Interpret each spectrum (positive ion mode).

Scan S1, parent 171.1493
m/z 79.0554 0.017, 81.0710 0.043, 83.0861 0.153 C6H11+ (loss of C3H8N2O), 85.0295 0.018, 85.0660 0.019, 89.0714 0.756 C3H9N2O+ (loss of C6H10), 90.0756 0.016, 93.0711 0.041, 95.0503 0.016, 95.0868 0.043, 97.0657 0.021, 97.1025 0.059, 107.0856 0.075 C8H11+ (loss of CH8N2O), 111.0444 0.094, 111.0817 0.040, 113.0608 0.022, 125.0611 0.017, 125.0977 0.050, 139.0389 0.123, 155.0352 0.018, 156.0395 0.016, 171.1491 1.000 precursor
Likely formula C9H18N2O ([M+H]+, ion C9H19N2O+). (p = 0.90). tR 0.1 min.
Structure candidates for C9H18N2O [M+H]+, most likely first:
3-Cyclohexyl-1,1-dimethylurea, CN(C)C(=O)NC1CCCCC1, p=25%
1-Cyclohexyl-3-ethylurea, CCNC(=O)NC1CCCCC1, p=5%
something else, p=70%

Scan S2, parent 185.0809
m/z 81.0712 0.092, 83.0861 0.193 C6H11+ (loss of C3H2O4), 88.0222 0.187, 93.0708 0.067 C7H9+ (loss of C2H4O4), 95.0869 0.098, 97.0659 0.067, 97.1016 0.158 C7H13+ (loss of C2O4), 99.0818 0.037, 107.0862 0.047 C8H11+ (loss of CH2O4), 111.0816 0.038, 111.1180 0.042, 125.0599 0.424 C7H9O2+ (loss of C2H4O2), 125.0972 0.077, 153.0547 0.840 C8H9O3+ (loss of CH4O), 154.0620 0.200 C8H10O3+•, 155.0356 0.121, 157.0504 0.133 C7H9O4+ (loss of C2H4), 167.1083 0.045, 169.0510 0.039, 170.0572 1.000 C8H10O4+•, 171.0630 0.081, 185.0811 0.239 precursor
Likely formula C9H12O4 ([M+H]+, ion C9H13O4+). (p = 0.99). tR 0.1 min.

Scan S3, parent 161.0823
m/z 79.0298 0.098 C4H3N2+ (loss of C4H6N2), 92.0501 0.093 C6H6N+ (loss of C2H3N3), 93.0452 0.502 C5H5N2+ (loss of C3H4N2), 94.0414 0.024, 94.0539 0.026, 95.0609 0.152 C5H7N2+ (loss of C3H2N2), 96.0449 0.206, 105.0339 0.272, 105.0713 0.028, 107.0608 0.057 C6H7N2+ (loss of C2H2N2), 108.0561 0.057 C5H6N3+ (loss of C3H3N), 110.0616 0.025, 111.0557 0.089, 119.0607 0.187 C7H7N2+ (loss of CH2N2), 120.0559 0.837 C6H6N3+ (loss of C2H3N), 121.0410 0.024, 121.0643 0.236 C6H7N3+•, 131.0509 0.035, 134.0714 0.158 C7H8N3+ (loss of HCN), 136.0505 0.041, 144.0574 0.024, 161.0823 1.000 precursor
Ion formula C8H9N4+; adduct and structure open. (p = 0.97). tR 0.2 min.

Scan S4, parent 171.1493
m/z 79.0554 0.019, 81.0712 0.042, 83.0500 0.019, 83.0862 0.135 C6H11+ (loss of C3H8N2O), 85.0656 0.014, 89.0715 0.722 C3H9N2O+ (loss of C6H10), 93.0712 0.040, 95.0870 0.042, 97.0659 0.034, 97.1027 0.056, 101.0243 0.015, 107.0870 0.044, 109.0663 0.014, 109.1022 0.035 C8H13+ (loss of CH6N2O), 111.0444 0.082, 111.0819 0.017, 125.0973 0.023, 139.0391 0.169, 153.0927 0.021, 155.0349 0.014, 156.0393 0.014, 171.1492 1.000 precursor
Likely formula C9H18N2O ([M+H]+, ion C9H19N2O+). (p = 0.90). tR 0.2 min.
Structure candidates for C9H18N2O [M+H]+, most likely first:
3-Cyclohexyl-1,1-dimethylurea, CN(C)C(=O)NC1CCCCC1, p=25%
1-Cyclohexyl-3-ethylurea, CCNC(=O)NC1CCCCC1, p=5%
something else, p=70%

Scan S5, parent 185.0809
m/z 81.0709 0.036, 83.0501 0.035, 83.0862 0.227 C6H11+ (loss of C3H2O4), 88.0220 0.237, 93.0709 0.066 C7H9+ (loss of C2H4O4), 95.0866 0.044, 97.1014 0.153 C7H13+ (loss of C2O4), 107.0869 0.035, 110.0375 0.038, 121.1021 0.038, 125.0597 0.305 C7H9O2+ (loss of C2H4O2), 139.0763 0.036, 139.1131 0.041, 153.0197 0.040, 153.0547 0.679 C8H9O3+ (loss of CH4O), 154.0620 0.151 C8H10O3+•, 155.0359 0.125, 157.0512 0.082, 169.0512 0.091, 170.0574 1.000 C8H10O4+•, 171.0625 0.088, 185.0809 0.241 precursor
Likely formula C9H12O4 ([M+H]+, ion C9H13O4+). (p = 0.99). tR 0.3 min.

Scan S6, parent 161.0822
m/z 78.0348 0.022, 79.0296 0.095 C4H3N2+ (loss of C4H6N2), 81.0458 0.025, 92.0500 0.091 C6H6N+ (loss of C2H3N3), 93.0452 0.532 C5H5N2+ (loss of C3H4N2), 94.0417 0.034, 94.0491 0.024, 95.0609 0.164 C5H7N2+ (loss of C3H2N2), 96.0449 0.204, 105.0339 0.293, 107.0618 0.047, 108.0563 0.054 C5H6N3+ (loss of C3H3N), 110.0615 0.027, 111.0555 0.080, 119.0606 0.194 C7H7N2+ (loss of CH2N2), 120.0559 0.837 C6H6N3+ (loss of C2H3N), 121.0644 0.244 C6H7N3+•, 131.0506 0.033, 134.0712 0.179 C7H8N3+ (loss of HCN), 136.0523 0.042, 144.0571 0.029, 161.0822 1.000 precursor
Ion formula C8H9N4+; adduct and structure open. (p = 0.97). tR 0.3 min.

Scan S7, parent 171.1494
m/z 81.0349 0.013, 81.0708 0.015, 83.0502 0.021, 83.0862 0.159 C6H11+ (loss of C3H8N2O), 89.0715 0.675 C3H9N2O+ (loss of C6H10), 90.0751 0.028, 93.0709 0.022, 95.0500 0.014, 95.0866 0.033 C7H11+ (loss of C2H8N2O), 97.0658 0.035 C6H9O+ (loss of C3H10N2), 97.1023 0.032, 99.0451 0.022, 107.0869 0.045, 111.0444 0.081, 111.0818 0.014, 125.0971 0.019, 135.1182 0.016, 139.0390 0.135, 153.0921 0.028, 155.0348 0.012, 156.0385 0.014, 171.1491 1.000 precursor
Likely formula C9H18N2O ([M+H]+, ion C9H19N2O+). (p = 0.91). tR 0.3 min.
Structure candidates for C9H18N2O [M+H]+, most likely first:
3-Cyclohexyl-1,1-dimethylurea, CN(C)C(=O)NC1CCCCC1, p=25%
1-Cyclohexyl-3-ethylurea, CCNC(=O)NC1CCCCC1, p=5%
something else, p=70%

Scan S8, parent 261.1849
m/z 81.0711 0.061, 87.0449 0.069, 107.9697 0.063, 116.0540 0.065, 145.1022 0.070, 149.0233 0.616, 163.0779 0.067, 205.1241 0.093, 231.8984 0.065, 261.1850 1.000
Unknown. tR 0.3 min.

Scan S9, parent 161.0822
m/z 79.0297 0.104 C4H3N2+ (loss of C4H6N2), 80.0507 0.024, 92.0500 0.091 C6H6N+ (loss of C2H3N3), 93.0452 0.562 C5H5N2+ (loss of C3H4N2), 94.0413 0.033, 94.0537 0.043, 95.0608 0.181 C5H7N2+ (loss of C3H2N2), 96.0449 0.217, 105.0338 0.278, 107.0617 0.054, 108.0571 0.049, 110.0616 0.036, 111.0555 0.107, 119.0606 0.203 C7H7N2+ (loss of CH2N2), 120.0558 0.858 C6H6N3+ (loss of C2H3N), 121.0644 0.258 C6H7N3+•, 131.0507 0.026, 134.0714 0.174 C7H8N3+ (loss of HCN), 136.0505 0.037, 137.0599 0.024, 144.0572 0.024, 161.0822 1.000 precursor
Ion formula C8H9N4+; adduct and structure open. (p = 0.97). tR 0.4 min.

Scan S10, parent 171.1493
m/z 79.0553 0.020, 81.0710 0.024, 83.0504 0.023, 83.0860 0.188 C6H11+ (loss of C3H8N2O), 87.0565 0.017, 89.0715 0.855 C3H9N2O+ (loss of C6H10), 90.0756 0.023, 93.0709 0.040 C7H9+ (loss of C2H10N2O), 95.0868 0.054, 97.0658 0.040 C6H9O+ (loss of C3H10N2), 97.1024 0.062, 99.0454 0.052, 107.0868 0.052, 109.1023 0.021, 111.0445 0.090, 113.0610 0.015, 125.0610 0.018, 125.0975 0.024, 135.1178 0.018, 139.0389 0.187, 153.0928 0.020, 171.1492 1.000 precursor
Likely formula C9H18N2O ([M+H]+, ion C9H19N2O+). (p = 0.91). tR 0.4 min.
Structure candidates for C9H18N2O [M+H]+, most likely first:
3-Cyclohexyl-1,1-dimethylurea, CN(C)C(=O)NC1CCCCC1, p=25%
1-Cyclohexyl-3-ethylurea, CCNC(=O)NC1CCCCC1, p=5%
something else, p=70%

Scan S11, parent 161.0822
m/z 79.0297 0.105 C4H3N2+ (loss of C4H6N2), 80.0508 0.029, 81.0459 0.027, 92.0500 0.097 C6H6N+ (loss of C2H3N3), 93.0452 0.535 C5H5N2+ (loss of C3H4N2), 94.0415 0.034, 94.0540 0.025, 95.0608 0.157 C5H7N2+ (loss of C3H2N2), 96.0449 0.217, 105.0339 0.254, 107.0607 0.044 C6H7N2+ (loss of C2H2N2), 108.0563 0.054 C5H6N3+ (loss of C3H3N), 110.0613 0.025, 111.0556 0.090, 119.0606 0.200 C7H7N2+ (loss of CH2N2), 120.0559 0.855 C6H6N3+ (loss of C2H3N), 121.0643 0.245 C6H7N3+•, 131.0506 0.029, 134.0713 0.147 C7H8N3+ (loss of HCN), 136.0508 0.045, 144.0576 0.029, 161.0822 1.000 precursor
Ion formula C8H9N4+; adduct and structure open. (p = 0.97). tR 0.5 min.

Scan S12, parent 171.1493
m/z 79.0555 0.019, 81.0711 0.043, 83.0501 0.018, 83.0860 0.148 C6H11+ (loss of C3H8N2O), 85.0658 0.016, 89.0715 0.692 C3H9N2O+ (loss of C6H10), 93.0712 0.019, 95.0868 0.042, 97.0662 0.015, 97.1026 0.058, 99.0450 0.019, 107.0866 0.035 C8H11+ (loss of CH8N2O), 109.1023 0.019, 111.0445 0.098, 111.0818 0.013, 125.0609 0.022, 125.0976 0.023, 135.0822 0.015, 139.0390 0.190, 153.0924 0.022, 155.0354 0.015, 171.1492 1.000 precursor
Likely formula C9H18N2O ([M+H]+, ion C9H19N2O+). (p = 0.91). tR 0.5 min.
Structure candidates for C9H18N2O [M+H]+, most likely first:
3-Cyclohexyl-1,1-dimethylurea, CN(C)C(=O)NC1CCCCC1, p=13%
1-Cyclohexyl-3-ethylurea, CCNC(=O)NC1CCCCC1, p=5%
something else, p=82%

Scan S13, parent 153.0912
m/z 79.0548 0.068 C6H7+ (loss of C3H6O2), 81.0704 0.066 C6H9+ (loss of C3H4O2), 83.0497 0.048 C5H7O+ (loss of C4H6O), 93.0704 0.087 C7H9+ (loss of C2H4O2), 95.0496 1.000 C6H7O+ (loss of C3H6O), 95.0859 0.071 C7H11+ (loss of C2H2O2), 96.0529 0.054, 97.0652 0.146 C6H9O+ (loss of C3H4O), 99.0444 0.113 C5H7O2+ (loss of C4H6), 107.0495 0.110 C7H7O+ (loss of C2H6O), 107.0859 0.045 C8H11+ (loss of CH2O2), 109.0651 0.160 C7H9O+ (loss of C2H4O), 109.1015 0.043 C8H13+ (loss of CO2), 111.0444 0.097 C6H7O2+ (loss of C3H6), 111.0807 0.215 C7H11O+ (loss of C2H2O), 113.9639 0.150, 125.0600 0.065 C7H9O2+ (loss of C2H4), 131.9742 0.071, 135.0804 0.040 C9H11O+ (loss of H2O), 137.0233 0.123, 137.0961 0.032, 153.0909 0.091 precursor
Ion formula C9H13O2+; adduct and structure open. (p = 1.00). tR 0.7 min.

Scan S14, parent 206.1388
m/z 76.0763 1.000 C3H10NO+ (loss of C6H10O3), 81.0711 0.052, 84.0457 0.050, 85.0654 0.070 C5H9O+ (loss of C4H11NO3), 95.0497 0.104 C6H7O+ (loss of C3H13NO3), 95.0869 0.050, 97.0662 0.048, 102.0553 0.258 C4H8NO2+ (loss of C5H12O2), 103.0758 0.060 C5H11O2+ (loss of C4H9NO2), 109.0649 0.062, 120.0809 0.106, 123.0808 0.058, 130.9793 0.070, 146.9740 0.057, 147.0803 0.069, 148.9896 0.100, 149.0960 0.092, 161.0609 0.051, 170.1176 0.207 C9H16NO2+ (loss of 2 H2O), 188.1280 0.419 C9H18NO3+ (loss of H2O), 189.1304 0.068, 206.1415 0.834
Tentative: Dexpanthenol (C9H19NO4, [M+H]+), CC(C)(CO)C(O)C(=O)NCCCO, or a close isomer. tR 0.7 min.

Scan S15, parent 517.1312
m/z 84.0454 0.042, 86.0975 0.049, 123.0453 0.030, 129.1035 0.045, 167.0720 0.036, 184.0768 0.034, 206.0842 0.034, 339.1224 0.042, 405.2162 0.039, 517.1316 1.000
Unassigned. tR 0.7 min.

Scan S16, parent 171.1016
m/z 79.0549 0.155 C6H7+ (loss of C3H8O3), 81.0705 0.317 C6H9+ (loss of C3H6O3), 83.0497 0.239 C5H7O+ (loss of C4H8O2), 83.0860 0.157 C6H11+ (loss of C3H4O3), 89.0715 0.312, 93.0703 0.246 C7H9+ (loss of C2H6O3), 95.0496 0.521 C6H7O+ (loss of C3H8O2), 97.0652 0.241 C6H9O+ (loss of C3H6O2), 99.0445 0.174 C5H7O2+ (loss of C4H8O), 99.0808 0.253 C6H11O+ (loss of C3H4O2), 109.0651 0.401 C7H9O+ (loss of C2H6O2), 111.0445 0.359 C6H7O2+ (loss of C3H8O), 111.0807 0.999 C7H11O+ (loss of C2H4O2), 113.0600 0.168 C6H9O2+ (loss of C3H6O), 125.0599 0.251 C7H9O2+ (loss of C2H6O), 127.0754 0.181 C7H11O2+ (loss of C2H4O), 137.0304 0.185, 139.0390 0.309, 148.9771 0.277, 149.9404 0.191, 153.0548 0.164, 153.0909 1.000 C9H13O2+ (loss of H2O)
Ion formula C9H15O3+; adduct and structure open. (p = 1.00). tR 0.8 min.

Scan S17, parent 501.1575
m/z 129.1031 0.011, 141.8705 0.009, 167.0727 0.010, 170.8958 0.010, 206.0580 0.047 C11H10O4+•, 207.0640 0.014, 249.7310 0.011, 271.7695 0.011, 317.0842 0.185 C11H18NaO9+ (loss of C9H12O4), 318.0947 0.018, 341.0888 0.017, 369.1199 0.042 C17H21O9+ (loss of C3H9NaO4), 370.9471 0.013, 501.1585 1.000 precursor
Likely formula C20H30O13 ([M+Na]+, ion C20H30NaO13+). (p = 0.93). tR 0.8 min.

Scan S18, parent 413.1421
m/z 167.0713 0.006 C9H11O3+, 181.0521 0.010, 185.0448 0.027 C8H9O5+, 189.0525 0.036 C9H10NaO3+, 250.0812 0.072 C11H15NaO5+•, 251.0638 0.006, 251.0885 0.148 C11H16NaO5+ (loss of C6H10O5), 252.0922 0.018, 282.1463 0.006, 383.1347 0.005, 413.1416 1.000 precursor
Likely formula C17H26O10 ([M+Na]+, ion C17H26NaO10+). (p = 0.98). tR 0.8 min.
Structure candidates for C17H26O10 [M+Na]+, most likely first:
COc1cc(CC(O)CO)cc(OC)c1OC1OC(CO)C(O)C(O)C1O, p=48%
something else, p=52%

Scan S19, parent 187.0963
m/z 79.0548 0.104 C6H7+ (loss of C3H8O4), 81.0705 0.725 C6H9+ (loss of C3H6O4), 85.0654 0.110 C5H9O+ (loss of C4H6O3), 86.0970 0.121, 95.0496 0.116 C6H7O+ (loss of C3H8O3), 95.0860 0.260 C7H11+ (loss of C2H4O4), 97.0653 0.170 C6H9O+ (loss of C3H6O3), 99.0445 0.111 C5H7O2+ (loss of C4H8O2), 99.0809 0.439 C6H11O+ (loss of C3H4O3), 109.0651 0.417 C7H9O+ (loss of C2H6O3), 111.0445 0.091 C6H7O2+ (loss of C3H8O2), 123.0806 0.413, 126.0915 0.159, 127.0755 0.359 C7H11O2+ (loss of C2H4O2), 128.0720 0.086, 141.0910 1.000 C8H13O2+ (loss of CH2O2), 142.0946 0.110, 151.0754 0.187 C9H11O2+ (loss of 2 H2O), 163.9402 0.095, 169.0858 0.258 C9H13O3+ (loss of H2O), 170.0636 0.086, 187.0960 0.113 precursor
The ion is best explained as C9H15O4+. tR 0.8 min.

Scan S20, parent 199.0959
m/z 81.0705 0.144 C6H9+ (loss of C4H6O4), 93.0704 0.313 C7H9+ (loss of C3H6O4), 95.0496 0.695 C6H7O+ (loss of C4H8O3), 95.0860 0.129 C7H11+ (loss of C3H4O4), 97.0652 0.257 C6H9O+ (loss of C4H6O3), 99.0445 0.585 C5H7O2+ (loss of C5H8O2), 99.0808 0.212 C6H11O+ (loss of C4H4O3), 107.0858 0.162 C8H11+ (loss of C2H4O4), 109.0651 0.277 C7H9O+ (loss of C3H6O3), 111.0444 0.199 C6H7O2+ (loss of C4H8O2), 111.0808 0.238 C7H11O+ (loss of C3H4O3), 121.0649 0.234 C8H9O+ (loss of C2H6O3), 123.0442 0.682 C7H7O2+ (loss of C3H8O2), 125.0597 0.145 C7H9O2+ (loss of C3H6O2), 135.0805 0.468 C9H11O+ (loss of CH2O2 + H2O), 139.0753 1.000 C8H11O2+ (loss of C2H4O2), 153.0910 0.240 C9H13O2+ (loss of CH2O2), 155.0703 0.137 C8H11O3+ (loss of C2H4O), 163.0753 0.402 C10H11O2+ (loss of 2 H2O), 181.0856 0.462 C10H13O3+ (loss of H2O), 183.1015 0.136, 199.0947 0.392 precursor
Ion formula C10H15O4+; adduct and structure open. (p = 1.00). tR 0.9 min.

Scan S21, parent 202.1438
m/z 81.0704 0.152 C6H9+ (loss of C4H11NO3), 83.0497 0.057 C5H7O+ (loss of C5H13NO2), 86.0606 0.512 C4H8NO+ (loss of C6H12O2), 87.0446 0.334 C4H7O2+ (loss of C6H13NO), 98.0604 0.096 C5H8NO+ (loss of C5H12O2), 99.0444 0.113 C5H7O2+ (loss of C5H13NO), 99.0809 0.066 C6H11O+ (loss of C4H9NO2), 101.0601 0.118 C5H9O2+ (loss of C5H11NO), 109.0650 0.095 C7H9O+ (loss of C3H11NO2), 111.0443 0.177 C6H7O2+ (loss of C4H13NO), 116.1072 0.164 C6H14NO+ (loss of C4H6O2), 123.0806 0.053, 123.1169 0.080 C9H15+ (loss of CH5NO3), 127.0755 0.065 C7H11O2+ (loss of C3H9NO), 129.0547 0.114 C6H9O3+ (loss of C4H11N), 139.0752 0.055 C8H11O2+ (loss of C2H9NO), 141.0909 0.254 C8H13O2+ (loss of C2H7NO), 169.0858 0.190, 184.1331 1.000 C10H18NO2+ (loss of H2O), 185.1365 0.125, 187.0963 0.104, 202.1436 0.282 precursor
Likely formula C10H19NO3 ([M+H]+, ion C10H20NO3+). (p = 0.94). tR 0.9 min.

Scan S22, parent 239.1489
m/z 87.0446 0.013, 89.0602 1.000 C4H9O2+ (loss of C6H14O4), 90.0634 0.047, 107.0706 0.032, 133.0860 0.460 C6H13O3+ (loss of C4H10O3), 134.0892 0.035, 151.0964 0.041 C6H15O4+ (loss of C4H8O2), 177.1120 0.049 C8H17O4+ (loss of C2H6O2), 195.1226 0.170 C8H19O5+ (loss of C2H4O), 196.1262 0.011, 239.1485 0.090 precursor
Ion formula C10H23O6+; adduct and structure open. Possibly formed in the source. (p = 1.00). tR 0.9 min.

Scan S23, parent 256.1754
m/z 87.0446 0.014, 89.0602 1.000 C4H9O2+ (loss of C6H17NO4), 90.0634 0.052, 107.0705 0.014, 123.1170 0.012, 133.0860 0.677 C6H13O3+ (loss of C4H13NO3), 134.0893 0.059, 139.0515 0.032, 151.0964 0.061 C6H15O4+ (loss of C4H11NO2), 177.1120 0.108 C8H17O4+ (loss of C2H9NO2), 178.1154 0.010, 195.1226 0.048 C8H19O5+ (loss of C2H7NO), 239.1487 0.724 C10H23O6+ (loss of NH3), 240.1521 0.106, 241.1535 0.012
pentaethylene glycol, OCCOCCOCCOCCOCCO; C10H22O6, [M+NH4]+. No standard was run. (p = 0.91). tR 1.0 min.
Structure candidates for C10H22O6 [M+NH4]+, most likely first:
pentaethylene glycol, OCCOCCOCCOCCOCCO, p=91%
something else, p=9%

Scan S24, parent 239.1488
m/z 87.0446 0.014, 89.0602 1.000 C4H9O2+ (loss of C6H14O4), 90.0635 0.055, 107.0707 0.012, 133.0860 0.430 C6H13O3+ (loss of C4H10O3), 134.0893 0.036, 151.0964 0.034, 177.1121 0.044 C8H17O4+ (loss of C2H6O2), 195.1224 0.025, 239.1487 0.101 precursor
Ion formula C10H23O6+; adduct and structure open. Class: Organooxygen compounds. Possibly formed in the source. (p = 1.00). tR 1.0 min.

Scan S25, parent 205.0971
m/z 118.0653 0.081 C8H8N+ (loss of C3H5NO2), 130.0652 0.011 C9H8N+ (loss of C2H5NO2), 132.0807 0.043 C9H10N+ (loss of C2H3NO2), 142.0650 0.010 C10H8N+ (loss of CH5NO2), 144.0807 0.115 C10H10N+ (loss of CH3NO2), 145.0841 0.015, 146.0599 0.706 C9H8NO+ (loss of C2H5NO), 147.0633 0.082, 159.0915 0.080 C10H11N2+ (loss of CH2O2), 160.0950 0.011, 170.0598 0.041 C11H8NO+ (loss of H2O + NH3), 188.0704 1.000 C11H10NO2+ (loss of NH3), 189.0737 0.148, 205.0971 0.012 precursor
Putatively Tryptophan (C11H12N2O2, [M+H]+): NC(Cc1c[nH]c2ccccc12)C(=O)O Could also be O=C(O)CNCc1c[nH]c2ccccc12. tR 1.1 min.

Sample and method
Species: Homo sapiens
Acquired on: Q Exactive
Preparation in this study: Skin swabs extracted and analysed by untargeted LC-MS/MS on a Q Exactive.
Material: skin swab
Project: MS Person Group 2
Keywords: Human skin, metabolomics, meta-metabolimcs
